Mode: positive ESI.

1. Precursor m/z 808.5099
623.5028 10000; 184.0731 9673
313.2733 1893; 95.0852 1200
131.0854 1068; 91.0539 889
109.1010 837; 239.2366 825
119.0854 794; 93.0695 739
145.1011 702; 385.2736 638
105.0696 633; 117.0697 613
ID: [M+H]+ of PS 38:6, C44H74NO10P (rule-based lipid annotation). It comes off at 43.8 min.
Peaks:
  91.0539 C7H7+
  93.0695 C7H9+
  95.0852 C7H11+
  105.0696 C8H9+
  109.1010 C8H13+
  117.0697 C9H9+
  119.0854 C9H11+
  131.0854 C10H11+
  145.1011 C11H13+
  239.2366 C16H31O+
  313.2733 C19H37O3+
  385.2736 C25H37O3+

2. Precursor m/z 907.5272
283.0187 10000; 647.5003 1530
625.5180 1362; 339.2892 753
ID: Ion C47H81NaO13P+, likely [M+Na]+ of C47H81O13P; structure open. Likely class: Glycerophospholipids. It comes off at 43.8 min.
Peaks:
  283.0187 C6H13NaO9P+
  339.2892 C21H39O3+

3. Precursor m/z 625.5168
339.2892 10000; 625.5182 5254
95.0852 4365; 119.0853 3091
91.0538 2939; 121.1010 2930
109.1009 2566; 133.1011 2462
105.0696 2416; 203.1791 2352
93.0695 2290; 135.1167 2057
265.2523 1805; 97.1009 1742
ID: Ion C41H69O4+, likely [M+H-H2O]+ of C41H70O5; structure open. It comes off at 43.9 min.
Peaks:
  91.0538 C7H7+
  93.0695 C7H9+
  95.0852 C7H11+
  97.1009 C7H13+
  105.0696 C8H9+
  109.1009 C8H13+
  119.0853 C9H11+
  121.1010 C9H13+
  133.1011 C10H13+
  135.1167 C10H15+
  203.1791 C15H23+
  265.2523 C18H33O+
  339.2892 C21H39O3+
  625.5182 C41H69O4+ precursor

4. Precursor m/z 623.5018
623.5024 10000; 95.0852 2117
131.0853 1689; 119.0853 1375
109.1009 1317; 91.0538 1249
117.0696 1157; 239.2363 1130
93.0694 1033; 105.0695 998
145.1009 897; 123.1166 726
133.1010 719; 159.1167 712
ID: Ion C41H67O4+, likely [M+H-H2O]+ of C41H68O5; structure open. It comes off at 44.0 min.
Peaks:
  91.0538 C7H7+
  93.0694 C7H9+
  95.0852 C7H11+
  105.0695 C8H9+
  109.1009 C8H13+
  117.0696 C9H9+
  119.0853 C9H11+
  123.1166 C9H15+
  131.0853 C10H11+
  133.1010 C10H13+
  145.1009 C11H13+
  159.1167 C12H15+
  239.2363 C16H31O+
  623.5024 C41H67O4+ precursor

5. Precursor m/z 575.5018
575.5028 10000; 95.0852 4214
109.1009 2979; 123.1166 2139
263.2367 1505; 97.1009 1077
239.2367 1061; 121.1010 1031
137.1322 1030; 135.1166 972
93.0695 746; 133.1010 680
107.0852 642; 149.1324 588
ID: Ion C37H67O4+, likely [M+H-H2O]+ of C37H68O5; structure open. It comes off at 44.4 min.
Peaks:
  93.0695 C7H9+
  95.0852 C7H11+
  97.1009 C7H13+
  107.0852 C8H11+
  109.1009 C8H13+
  121.1010 C9H13+
  123.1166 C9H15+
  133.1010 C10H13+
  135.1166 C10H15+
  137.1322 C10H17+
  149.1324 C11H17+
  239.2367 C16H31O+
  263.2367 C18H31O+
  575.5028 C37H67O4+ precursor

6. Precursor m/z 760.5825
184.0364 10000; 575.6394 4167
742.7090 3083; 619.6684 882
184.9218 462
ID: The ion is C42H83NO8P+. It comes off at 44.4 min.
Peaks:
  184.0364 C4H11NO5P+

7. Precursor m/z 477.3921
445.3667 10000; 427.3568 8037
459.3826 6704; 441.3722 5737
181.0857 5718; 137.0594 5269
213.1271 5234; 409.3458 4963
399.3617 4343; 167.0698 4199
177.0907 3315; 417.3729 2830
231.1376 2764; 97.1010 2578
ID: The ion is C30H53O4+. It comes off at 44.7 min.
Peaks:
  97.1010 C7H13+
  137.0594 C8H9O2+
  167.0698 C9H11O3+
  177.0907 C11H13O2+
  181.0857 C10H13O3+
  213.1271 C15H17O+
  231.1376 C15H19O2+
  399.3617 C28H47O+ loss of C2H6O3
  409.3458 C29H45O+ loss of CH8O3
  417.3729 C28H49O2+ loss of C2H4O2
  427.3568 C29H47O2+ loss of CH6O2
  441.3722 C30H49O2+ loss of 2 H2O
  445.3667 C29H49O3+ loss of CH4O
  459.3826 C30H51O3+ loss of H2O

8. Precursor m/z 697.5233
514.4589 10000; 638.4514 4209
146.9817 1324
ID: Lipid SM 32:1;O2 (C37H75N2O6P, [M+Na]+); chains and positions are not fixed. It comes off at 44.7 min.
Peaks:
  146.9817 C2H5NaO4P+
  638.4514 C34H66NNaO6P+ loss of C3H9N

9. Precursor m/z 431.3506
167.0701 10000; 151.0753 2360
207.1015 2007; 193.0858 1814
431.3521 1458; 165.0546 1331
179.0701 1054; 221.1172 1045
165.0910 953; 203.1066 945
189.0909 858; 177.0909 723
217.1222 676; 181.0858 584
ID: The ion is C28H47O3+. It comes off at 45.6 min.
Peaks:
  151.0753 C9H11O2+
  165.0546 C9H9O3+
  165.0910 C10H13O2+
  167.0701 C9H11O3+
  177.0909 C11H13O2+
  179.0701 C10H11O3+
  181.0858 C10H13O3+
  189.0909 C12H13O2+
  193.0858 C11H13O3+
  203.1066 C13H15O2+
  207.1015 C12H15O3+
  217.1222 C14H17O2+
  221.1172 C13H17O3+
  431.3521 C28H47O3+ precursor

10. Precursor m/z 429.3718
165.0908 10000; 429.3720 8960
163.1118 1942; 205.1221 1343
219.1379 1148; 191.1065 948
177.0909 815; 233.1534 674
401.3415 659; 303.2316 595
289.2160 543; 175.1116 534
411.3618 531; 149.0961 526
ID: The ion is C29H49O2+. Likely class: Prenol lipids. It comes off at 45.8 min.
Peaks:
  149.0961 C10H13O+
  163.1118 C11H15O+
  165.0908 C10H13O2+
  175.1116 C12H15O+
  177.0909 C11H13O2+
  191.1065 C12H15O2+
  205.1221 C13H17O2+
  219.1379 C14H19O2+
  233.1534 C15H21O2+ loss of C14H28
  289.2160 C19H29O2+ loss of C10H20
  303.2316 C20H31O2+ loss of C9H18
  401.3415 C27H45O2+ loss of C2H4
  411.3618 C29H47O+ loss of H2O
  429.3720 C29H49O2+ precursor

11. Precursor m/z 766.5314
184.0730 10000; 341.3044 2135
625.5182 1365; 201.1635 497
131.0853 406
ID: The ion is C43H77NO8P+. It comes off at 45.8 min.
Peaks:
  131.0853 C10H11+
  184.0730 C5H15NO4P+
  201.1635 C15H21+
  341.3044 C21H41O3+
  625.5182 C41H69O4+ loss of C2H8NO4P

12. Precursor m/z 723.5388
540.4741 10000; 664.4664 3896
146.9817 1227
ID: Lipid SM 34:2;O2 (C39H77N2O6P, [M+Na]+); chains and positions are not fixed. It comes off at 46.2 min.
Peaks:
  146.9817 C2H5NaO4P+
  664.4664 C36H68NNaO6P+ loss of C3H9N

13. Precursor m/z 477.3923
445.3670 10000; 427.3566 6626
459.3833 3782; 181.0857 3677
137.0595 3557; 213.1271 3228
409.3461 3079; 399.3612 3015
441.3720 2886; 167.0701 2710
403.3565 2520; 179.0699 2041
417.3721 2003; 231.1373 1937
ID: The ion is C30H53O4+. It comes off at 46.4 min.
Peaks:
  137.0595 C8H9O2+
  167.0701 C9H11O3+
  179.0699 C10H11O3+
  181.0857 C10H13O3+
  213.1271 C15H17O+
  231.1373 C15H19O2+
  399.3612 C28H47O+ loss of C2H6O3
  403.3565 C27H47O2+ loss of C3H6O2
  409.3461 C29H45O+ loss of CH8O3
  417.3721 C28H49O2+ loss of C2H4O2
  427.3566 C29H47O2+ loss of CH6O2
  441.3720 C30H49O2+ loss of 2 H2O
  445.3670 C29H49O3+ loss of CH4O
  459.3833 C30H51O3+ loss of H2O

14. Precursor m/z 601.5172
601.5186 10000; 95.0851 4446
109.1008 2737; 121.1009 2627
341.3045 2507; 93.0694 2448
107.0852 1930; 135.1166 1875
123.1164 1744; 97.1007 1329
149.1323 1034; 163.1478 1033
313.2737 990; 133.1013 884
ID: Ion C39H69O4+, likely [M+H-H2O]+ of C39H70O5; structure open. It comes off at 47.2 min.
Peaks:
  93.0694 C7H9+
  95.0851 C7H11+
  97.1007 C7H13+
  107.0852 C8H11+
  109.1008 C8H13+
  121.1009 C9H13+
  123.1164 C9H15+
  133.1013 C10H13+
  135.1166 C10H15+
  149.1323 C11H17+
  163.1478 C12H19+
  313.2737 C19H37O3+
  341.3045 C21H41O3+
  601.5186 C39H69O4+ precursor

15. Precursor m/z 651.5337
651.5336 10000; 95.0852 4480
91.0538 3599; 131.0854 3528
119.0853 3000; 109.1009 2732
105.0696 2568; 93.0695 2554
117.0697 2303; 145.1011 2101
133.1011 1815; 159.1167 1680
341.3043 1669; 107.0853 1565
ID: Ion C43H71O4+, likely [M+H-H2O]+ of C43H72O5; structure open. Likely class: Glycerolipids. It comes off at 47.6 min.
Peaks:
  91.0538 C7H7+
  93.0695 C7H9+
  95.0852 C7H11+
  105.0696 C8H9+
  107.0853 C8H11+
  109.1009 C8H13+
  117.0697 C9H9+
  119.0853 C9H11+
  131.0854 C10H11+
  133.1011 C10H13+
  145.1011 C11H13+
  159.1167 C12H15+
  341.3043 C21H41O3+
  651.5336 C43H71O4+ precursor

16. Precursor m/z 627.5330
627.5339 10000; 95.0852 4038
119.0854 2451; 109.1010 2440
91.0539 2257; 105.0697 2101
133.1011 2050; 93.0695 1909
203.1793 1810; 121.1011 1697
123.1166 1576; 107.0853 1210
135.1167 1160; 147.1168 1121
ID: Ion C41H71O4+, likely [M+H-H2O]+ of C41H72O5; structure open. It comes off at 47.6 min.
Peaks:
  91.0539 C7H7+
  93.0695 C7H9+
  95.0852 C7H11+
  105.0697 C8H9+
  107.0853 C8H11+
  109.1010 C8H13+
  119.0854 C9H11+
  121.1011 C9H13+
  123.1166 C9H15+
  133.1011 C10H13+
  135.1167 C10H15+
  147.1168 C11H15+
  203.1793 C15H23+
  627.5339 C41H71O4+ precursor

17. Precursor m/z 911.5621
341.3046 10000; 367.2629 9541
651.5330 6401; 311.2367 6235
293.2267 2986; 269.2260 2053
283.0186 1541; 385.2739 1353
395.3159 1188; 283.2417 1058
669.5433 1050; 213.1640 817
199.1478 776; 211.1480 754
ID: Ion C49H84O13P+, likely [M+H]+ of C49H83O13P; structure open. It comes off at 47.8 min.
Peaks:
  199.1478 C15H19+
  211.1480 C16H19+
  213.1640 C16H21+
  269.2260 C20H29+
  283.2417 C21H31+
  293.2267 C22H29+
  311.2367 C22H31O+
  341.3046 C21H41O3+
  367.2629 C25H35O2+
  385.2739 C25H37O3+
  395.3159 C24H43O4+

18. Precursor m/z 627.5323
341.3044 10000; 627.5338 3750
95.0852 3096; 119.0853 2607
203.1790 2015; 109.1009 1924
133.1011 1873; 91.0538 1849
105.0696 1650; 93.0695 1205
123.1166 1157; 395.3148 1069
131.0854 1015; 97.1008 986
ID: Ion C41H71O4+, likely [M+H-H2O]+ of C41H72O5; structure open. It comes off at 48.7 min.
Peaks:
  91.0538 C7H7+
  93.0695 C7H9+
  95.0852 C7H11+
  97.1008 C7H13+
  105.0696 C8H9+
  109.1009 C8H13+
  119.0853 C9H11+
  123.1166 C9H15+
  131.0854 C10H11+
  133.1011 C10H13+
  203.1790 C15H23+
  341.3044 C21H41O3+
  395.3148 C24H43O4+
  627.5338 C41H71O4+ precursor

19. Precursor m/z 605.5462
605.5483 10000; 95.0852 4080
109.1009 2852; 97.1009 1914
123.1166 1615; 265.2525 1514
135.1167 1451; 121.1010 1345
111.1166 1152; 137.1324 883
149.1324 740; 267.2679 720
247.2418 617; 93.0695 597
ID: Ion C39H73O4+, likely [M+H-H2O]+ of C39H74O5; structure open. It comes off at 48.7 min.
Peaks:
  93.0695 C7H9+
  95.0852 C7H11+
  97.1009 C7H13+
  109.1009 C8H13+
  111.1166 C8H15+
  121.1010 C9H13+
  123.1166 C9H15+
  135.1167 C10H15+
  137.1324 C10H17+
  149.1324 C11H17+
  247.2418 C18H31+
  265.2525 C18H33O+
  267.2679 C18H35O+
  605.5483 C39H73O4+ precursor

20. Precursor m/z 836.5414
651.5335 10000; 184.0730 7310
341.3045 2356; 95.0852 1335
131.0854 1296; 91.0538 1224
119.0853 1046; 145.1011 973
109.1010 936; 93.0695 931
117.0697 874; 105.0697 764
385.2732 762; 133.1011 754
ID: phosphatidylserine; PS 40:6; C46H78NO10P; [M+H]+. Only the total of carbons and double bonds is known. It comes off at 48.7 min.
Peaks:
  91.0538 C7H7+
  93.0695 C7H9+
  95.0852 C7H11+
  105.0697 C8H9+
  109.1010 C8H13+
  117.0697 C9H9+
  119.0853 C9H11+
  131.0854 C10H11+
  133.1011 C10H13+
  145.1011 C11H13+
  341.3045 C21H41O3+

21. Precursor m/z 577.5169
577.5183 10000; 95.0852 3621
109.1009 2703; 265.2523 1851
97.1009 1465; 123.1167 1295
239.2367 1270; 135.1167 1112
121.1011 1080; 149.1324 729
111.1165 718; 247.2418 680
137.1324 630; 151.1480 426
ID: The ion is C37H69O4+. It comes off at 48.8 min.
Peaks:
  95.0852 C7H11+
  97.1009 C7H13+
  109.1009 C8H13+
  111.1165 C8H15+
  121.1011 C9H13+
  123.1167 C9H15+
  135.1167 C10H15+
  137.1324 C10H17+
  149.1324 C11H17+
  151.1480 C11H19+
  239.2367 C16H31O+
  247.2418 C18H31+
  265.2523 C18H33O+
  577.5183 C37H69O4+ precursor

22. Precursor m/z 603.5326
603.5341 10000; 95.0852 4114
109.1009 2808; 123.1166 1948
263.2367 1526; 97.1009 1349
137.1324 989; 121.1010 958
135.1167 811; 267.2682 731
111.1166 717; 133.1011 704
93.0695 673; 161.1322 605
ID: Ion C39H71O4+, likely [M+H-H2O]+ of C39H72O5; structure open. Likely class: Glycerolipids. It comes off at 48.8 min.
Peaks:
  93.0695 C7H9+
  95.0852 C7H11+
  97.1009 C7H13+
  109.1009 C8H13+
  111.1166 C8H15+
  121.1010 C9H13+
  123.1166 C9H15+
  133.1011 C10H13+
  135.1167 C10H15+
  137.1324 C10H17+
  161.1322 C12H17+
  263.2367 C18H31O+
  267.2682 C18H35O+
  603.5341 C39H71O4+ precursor

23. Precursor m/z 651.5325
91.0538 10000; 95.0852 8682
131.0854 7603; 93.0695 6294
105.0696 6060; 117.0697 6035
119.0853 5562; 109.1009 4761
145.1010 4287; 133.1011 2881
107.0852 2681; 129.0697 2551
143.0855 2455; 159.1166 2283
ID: Ion C43H71O4+, likely [M+H-H2O]+ of C43H72O5; structure open. Likely class: Glycerolipids. It comes off at 48.9 min.
Peaks:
  91.0538 C7H7+
  93.0695 C7H9+
  95.0852 C7H11+
  105.0696 C8H9+
  107.0852 C8H11+
  109.1009 C8H13+
  117.0697 C9H9+
  119.0853 C9H11+
  129.0697 C10H9+
  131.0854 C10H11+
  133.1011 C10H13+
  143.0855 C11H11+
  145.1010 C11H13+
  159.1166 C12H15+

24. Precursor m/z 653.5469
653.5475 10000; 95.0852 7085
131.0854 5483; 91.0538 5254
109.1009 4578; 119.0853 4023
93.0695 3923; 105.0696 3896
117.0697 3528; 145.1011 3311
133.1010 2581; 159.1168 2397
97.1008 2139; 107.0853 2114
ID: The ion is C43H73O4+. It comes off at 49.1 min.
Peaks:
  91.0538 C7H7+
  93.0695 C7H9+
  95.0852 C7H11+
  97.1008 C7H13+
  105.0696 C8H9+
  107.0853 C8H11+
  109.1009 C8H13+
  117.0697 C9H9+
  119.0853 C9H11+
  131.0854 C10H11+
  133.1010 C10H13+
  145.1011 C11H13+
  159.1168 C12H15+
  653.5475 C43H73O4+ precursor

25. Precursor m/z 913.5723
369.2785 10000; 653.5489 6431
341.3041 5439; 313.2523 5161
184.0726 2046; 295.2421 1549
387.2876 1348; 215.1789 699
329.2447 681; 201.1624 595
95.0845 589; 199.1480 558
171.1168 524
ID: Ion C49H86O13P+, likely [M+H]+ of C49H85O13P; structure open. It comes off at 49.6 min.
Peaks:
  95.0845 C7H11+
  171.1168 C13H15+
  184.0726 C9H12O4+•
  199.1480 C15H19+
  201.1624 C15H21+
  215.1789 C16H23+
  295.2421 C22H31+
  313.2523 C22H33O+
  341.3041 C21H41O3+
  369.2785 C25H37O2+
  387.2876 C25H39O3+

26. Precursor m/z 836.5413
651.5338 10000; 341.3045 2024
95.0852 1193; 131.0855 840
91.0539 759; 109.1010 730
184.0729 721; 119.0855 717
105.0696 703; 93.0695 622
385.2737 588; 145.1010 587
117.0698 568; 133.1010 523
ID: Lipid: PS 40:6 (C46H78NO10P, [M+H]+). It comes off at 49.8 min.
Peaks:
  91.0539 C7H7+
  93.0695 C7H9+
  95.0852 C7H11+
  105.0696 C8H9+
  109.1010 C8H13+
  117.0698 C9H9+
  119.0855 C9H11+
  131.0855 C10H11+
  133.1010 C10H13+
  145.1010 C11H13+
  341.3045 C21H41O3+
  385.2737 C25H37O3+

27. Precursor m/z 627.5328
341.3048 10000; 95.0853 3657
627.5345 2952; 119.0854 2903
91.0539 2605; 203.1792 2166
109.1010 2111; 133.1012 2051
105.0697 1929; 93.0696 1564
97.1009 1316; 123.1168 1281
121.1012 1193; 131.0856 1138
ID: Ion C41H71O4+, likely [M+H-H2O]+ of C41H72O5; structure open. It comes off at 49.8 min.
Peaks:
  91.0539 C7H7+
  93.0696 C7H9+
  95.0853 C7H11+
  97.1009 C7H13+
  105.0697 C8H9+
  109.1010 C8H13+
  119.0854 C9H11+
  121.1012 C9H13+
  123.1168 C9H15+
  131.0856 C10H11+
  133.1012 C10H13+
  203.1792 C15H23+
  341.3048 C21H41O3+
  627.5345 C41H71O4+ precursor

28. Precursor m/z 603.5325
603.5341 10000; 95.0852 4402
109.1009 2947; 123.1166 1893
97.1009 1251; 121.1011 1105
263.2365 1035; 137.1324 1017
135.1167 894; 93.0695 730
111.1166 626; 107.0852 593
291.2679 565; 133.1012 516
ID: Ion C39H71O4+, likely [M+H-H2O]+ of C39H72O5; structure open. Likely class: Glycerolipids. It comes off at 49.9 min.
Peaks:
  93.0695 C7H9+
  95.0852 C7H11+
  97.1009 C7H13+
  107.0852 C8H11+
  109.1009 C8H13+
  111.1166 C8H15+
  121.1011 C9H13+
  123.1166 C9H15+
  133.1012 C10H13+
  135.1167 C10H15+
  137.1324 C10H17+
  263.2365 C18H31O+
  291.2679 C20H35O+
  603.5341 C39H71O4+ precursor

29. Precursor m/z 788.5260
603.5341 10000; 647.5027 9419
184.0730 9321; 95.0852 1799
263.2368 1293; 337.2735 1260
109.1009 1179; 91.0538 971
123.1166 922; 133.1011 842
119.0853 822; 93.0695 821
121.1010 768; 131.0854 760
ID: The ion is C45H75NO8P+. Likely class: Glycerophospholipids. It comes off at 50.4 min.
Peaks:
  91.0538 C7H7+
  93.0695 C7H9+
  95.0852 C7H11+
  109.1009 C8H13+
  119.0853 C9H11+
  121.1010 C9H13+
  123.1166 C9H15+
  131.0854 C10H11+
  133.1011 C10H13+
  184.0730 C5H15NO4P+
  263.2368 C18H31O+
  337.2735 C21H37O3+
  603.5341 C39H71O4+ loss of C6H4NO4P
  647.5027 C43H67O4+ loss of C2H8NO4P

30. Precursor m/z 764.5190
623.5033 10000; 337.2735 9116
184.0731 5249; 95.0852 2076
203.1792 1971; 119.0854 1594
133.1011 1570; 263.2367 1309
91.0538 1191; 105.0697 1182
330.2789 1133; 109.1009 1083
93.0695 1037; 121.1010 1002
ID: The ion is C43H75NO8P+. Likely class: Glycerophospholipids. It comes off at 51.1 min.
Peaks:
  91.0538 C7H7+
  93.0695 C7H9+
  95.0852 C7H11+
  105.0697 C8H9+
  109.1009 C8H13+
  119.0854 C9H11+
  121.1010 C9H13+
  133.1011 C10H13+
  184.0731 C5H15NO4P+
  203.1792 C15H23+
  263.2367 C18H31O+
  330.2789 C22H36NO+
  337.2735 C21H37O3+
  623.5033 C41H67O4+ loss of C2H8NO4P

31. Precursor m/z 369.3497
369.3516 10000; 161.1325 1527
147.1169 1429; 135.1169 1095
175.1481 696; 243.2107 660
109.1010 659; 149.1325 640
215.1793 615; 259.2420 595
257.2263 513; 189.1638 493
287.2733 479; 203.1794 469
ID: The ion is C27H45+. Likely class: Steroids and steroid derivatives. It comes off at 51.1 min.
Peaks:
  109.1010 C8H13+
  135.1169 C10H15+
  147.1169 C11H15+
  149.1325 C11H17+
  161.1325 C12H17+
  175.1481 C13H19+ loss of C14H26
  189.1638 C14H21+ loss of C13H24
  203.1794 C15H23+ loss of C12H22
  215.1793 C16H23+ loss of C11H22
  243.2107 C18H27+ loss of C9H18
  257.2263 C19H29+ loss of C8H16
  259.2420 C19H31+ loss of C8H14
  287.2733 C21H35+ loss of C6H10
  369.3516 C27H45+ precursor

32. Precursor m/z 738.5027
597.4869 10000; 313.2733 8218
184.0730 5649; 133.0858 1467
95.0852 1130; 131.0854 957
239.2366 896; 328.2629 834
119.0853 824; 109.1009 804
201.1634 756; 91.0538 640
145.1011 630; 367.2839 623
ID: The ion is C41H73NO8P+. It comes off at 51.1 min.
Peaks:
  91.0538 C7H7+
  95.0852 C7H11+
  109.1009 C8H13+
  119.0853 C9H11+
  131.0854 C10H11+
  145.1011 C11H13+
  184.0730 C5H15NO4P+
  201.1634 C15H21+
  239.2366 C16H31O+
  313.2733 C19H37O3+
  328.2629 C22H34NO+
  367.2839 C22H39O4+
  597.4869 C39H65O4+ loss of C2H8NO4P

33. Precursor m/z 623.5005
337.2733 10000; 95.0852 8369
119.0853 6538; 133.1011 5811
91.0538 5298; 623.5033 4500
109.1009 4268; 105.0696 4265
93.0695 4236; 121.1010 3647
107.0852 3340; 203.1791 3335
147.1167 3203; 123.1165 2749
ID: Ion C41H67O4+, likely [M+H-H2O]+ of C41H68O5; structure open. It comes off at 51.2 min.
Peaks:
  91.0538 C7H7+
  93.0695 C7H9+
  95.0852 C7H11+
  105.0696 C8H9+
  107.0852 C8H11+
  109.1009 C8H13+
  119.0853 C9H11+
  121.1010 C9H13+
  123.1165 C9H15+
  133.1011 C10H13+
  147.1167 C11H15+
  203.1791 C15H23+
  337.2733 C21H37O3+
  623.5033 C41H67O4+ precursor

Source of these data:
Sample origin: Papio anubis
Instrument: LTQ Orbitrap Velos (Thermo Scientific)
Material: fetal cardiac tissue
Dataset: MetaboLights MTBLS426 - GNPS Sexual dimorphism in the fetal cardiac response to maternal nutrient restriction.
